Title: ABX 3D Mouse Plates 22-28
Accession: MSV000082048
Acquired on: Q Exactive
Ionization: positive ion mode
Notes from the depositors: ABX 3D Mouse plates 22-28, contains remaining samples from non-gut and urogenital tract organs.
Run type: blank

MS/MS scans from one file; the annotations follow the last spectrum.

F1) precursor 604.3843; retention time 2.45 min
87.0442 41 C4H7O2+
121.0648 16 C8H9O+
163.0754 13 C10H11O2+
177.1275 100 C12H17O+
178.1309 7
207.1017 59 C12H15O3+
208.1048 4
219.1380 7 C14H19O2+
263.1641 59 C16H23O3+
264.1673 5
F2) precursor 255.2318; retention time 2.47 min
55.0548 4 C4H7+
57.0340 1 C3H5O+
57.0704 16 C4H9+
67.0546 5 C5H7+
69.0337 1 C4H5O+
69.0449 1
69.0702 9 C5H9+
71.0859 11 C5H11+
73.0287 2 C3H5O2+
79.0545 1 C6H7+
81.0701 8 C6H9+
83.0858 6 C6H11+
85.1012 5 C6H13+
93.0699 1 C7H9+
95.0858 10 C7H11+
97.1013 6 C7H13+
107.0857 2 C8H11+
109.1012 8 C8H13+
121.1016 1 C9H13+
123.1168 1 C9H15+
125.0230 1
125.0959 1 C8H13O+
135.1169 1 C10H15+
149.1334 1
159.1170 2
171.1172 1
173.1327 4
185.1321 2
195.1382 1
199.1490 3
208.8839 1
214.2164 9
219.2103 1 C16H27+
231.9002 4
237.1861 1
255.2320 100 C16H31O2+ precursor
F3) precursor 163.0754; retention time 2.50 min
71.9296 1
72.9374 9
90.9477 3
105.0335 100 C7H5O+
106.0368 5
112.9667 1
113.9637 33
131.9743 9
163.0755 21 C10H11O2+ precursor
F4) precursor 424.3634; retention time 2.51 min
55.0547 2
57.0704 28 C4H9+
59.0496 2
69.0450 1
69.0703 4
71.0859 26 C5H11+
73.0651 5 C4H9O+
81.0701 2
83.0857 3
85.1013 19 C6H13+
87.0441 3
89.0598 100
90.0632 2
95.0855 2
97.1014 4 C7H13+
99.1169 3
107.0705 1
111.1169 2
113.1325 2
117.0911 1
121.1014 2
133.0860 44
151.0969 3
169.1955 2
177.1125 8
195.1239 2
239.1492 11 C10H23O6+
254.9636 2
255.9632 1
257.2479 3
407.3375 11 C22H47O6+
408.3397 2
F5) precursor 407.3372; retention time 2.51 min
55.0547 2
57.0704 30 C4H9+
69.0450 4
69.0702 3 C5H9+
71.0859 27 C5H11+
73.0651 5 C4H9O+
81.0699 2
83.0857 2 C6H11+
85.1013 21 C6H13+
87.0443 3 C4H7O2+
89.0598 100
90.0631 3
95.0855 2
97.1012 4 C7H13+
99.1171 3 C7H15+
111.1169 1 C8H15+
133.0860 39
151.0969 3 C6H15O4+
177.1121 5
195.1237 2 C8H19O5+
239.1493 5 C10H23O6+
263.2483 2
389.3906 19
390.3954 2

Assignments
F1 (604.3843): [M+NH4]+ of C34H50O8: Cc1cc(CCC(=O)OCCOCCOCCOC(=O)CCc2cc(C)c(O)c(C(C)(C)C)c2)cc(C(C)(C)C)c1O, or an isomer much like it. Class: Benzene and substituted derivatives.
Structure candidates for C34H50O8 [M+NH4]+, most likely first: Cc1cc(CCC(=O)OCCOCCOCCOC(=O)CCc2cc(C)c(O)c(C(C)(C)C)c2)cc(C(C)(C)C)c1O, p=0.43; none of these, p=0.57
F2 (255.2318): The ion is C16H31O2+.
F3 (163.0754): The ion is C10H11O2+.
Structure candidates, most likely first: Benzoylacetone, CC(=O)CC(=O)c1ccccc1 as [M+H]+, p=0.30; Allyl benzoate, C=CCOC(=O)c1ccccc1 as [M+H]+, p=0.06; 2-hydroxypropyl benzoate, CC(O)COC(=O)c1ccccc1 as [M+H-H2O]+, p=0.05; 3-hydroxypropyl benzoate, O=C(OCCCO)c1ccccc1 as [M+H-H2O]+, p=0.03; none of these, p=0.56
F4 (424.3634): [M+NH4]+ of C22H46O6: Laureth-5, CCCCCCCCCCCCOCCOCCOCCOCCOCCO, or an isomer much like it.
Structure candidates for C22H46O6 [M+NH4]+, most likely first: Laureth-5, CCCCCCCCCCCCOCCOCCOCCOCCOCCO, p=0.35; CCCCCC(C)CCCCCOCCOCCOCCOCCOCCO, p=0.07; CCCCCCCCC(C)CCOCCOCCOCCOCCOCCO, p=0.06; CCCCCCC(C)CCCCOCCOCCOCCOCCOCCO, p=0.03; none of these, p=0.49
F5 (407.3372): [M+H]+, C22H46O6, CCCCCCCCCCCCOCCOCCOCCOCCOCCO, Laureth-5 [level 2] Chain isomers are possible.
